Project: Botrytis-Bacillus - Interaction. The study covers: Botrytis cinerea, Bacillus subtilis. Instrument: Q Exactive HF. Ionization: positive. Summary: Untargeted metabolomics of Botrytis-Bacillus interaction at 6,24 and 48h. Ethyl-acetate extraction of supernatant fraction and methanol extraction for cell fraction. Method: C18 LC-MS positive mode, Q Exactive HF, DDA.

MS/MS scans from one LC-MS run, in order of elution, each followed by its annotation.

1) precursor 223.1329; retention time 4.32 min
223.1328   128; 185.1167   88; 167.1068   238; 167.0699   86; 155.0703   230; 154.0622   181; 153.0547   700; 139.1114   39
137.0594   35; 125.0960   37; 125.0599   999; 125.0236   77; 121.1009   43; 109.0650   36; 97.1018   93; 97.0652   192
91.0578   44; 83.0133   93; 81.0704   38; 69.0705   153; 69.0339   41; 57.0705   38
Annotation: Ion formula C13H19O3+; adduct and structure open. Likely class: Pyrans. Confidence 1.00.
Peak formulas, by exact mass: 223.1328 precursor; 185.1167 C10H17O3+; 167.1068 C10H15O2+; 167.0699 C9H11O3+; 155.0703 C8H11O3+; 154.0622 C8H10O3+•; 153.0547 C8H9O3+; 125.0599 C7H9O2+; 125.0236 C6H5O3+; 121.1009 C9H13+; 97.1018 C7H13+; 97.0652 C6H9O+; 83.0133 C4H3O2+; 69.0705 C5H9+; 69.0339 C4H5O+

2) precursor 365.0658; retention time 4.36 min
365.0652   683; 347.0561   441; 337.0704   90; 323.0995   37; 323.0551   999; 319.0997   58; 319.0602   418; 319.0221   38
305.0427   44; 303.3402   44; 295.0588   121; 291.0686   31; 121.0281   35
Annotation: Ion formula C20H13O7+; adduct and structure open. Confidence 1.00.
Peak formulas, by exact mass: 365.0652 precursor; 347.0561 C20H11O6+; 337.0704 C19H13O6+; 323.0551 C18H11O6+; 319.0602 C19H11O5+
Ranked candidates for C20H12O7 [M+H]+: 6% 8-acetyl-1,6,10,11-tetrahydroxytetracene-5,12-dione, CC(=O)c1cc(O)c2c(O)c3c(c(O)c2c1)C(=O)c1cccc(O)c1C3=O; 4% O=C1C=C2OC3CC(=O)c4c(O)cc(O)cc4C3=C2c2cc(O)cc(O)c21; 90% other

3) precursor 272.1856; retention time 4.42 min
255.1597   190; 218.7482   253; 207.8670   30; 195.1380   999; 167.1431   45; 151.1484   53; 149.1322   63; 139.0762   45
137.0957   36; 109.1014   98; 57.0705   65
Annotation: Likely formula C14H22O4 ([M+NH4]+, ion C14H26NO4+). Confidence 0.94.
Peak formulas, by exact mass: 255.1597 C14H23O4+; 195.1380 C12H19O2+; 167.1431 C11H19O+; 151.1484 C11H19+; 149.1322 C11H17+; 139.0762 C8H11O2+; 109.1014 C8H13+; 57.0705 C4H9+
Ranked candidates for C14H22O4 [M+NH4]+: 16% CCC1(C(C)C)OC(=O)C(=C(C)OC(C)=O)C1C; 6% CC(C)(C)CC(C)(C)C1=CC(=O)OC1CC(=O)O; 5% CCC1(CC)OC(=O)C(=C(C)OC(C)=O)C1(C)C; 73% other
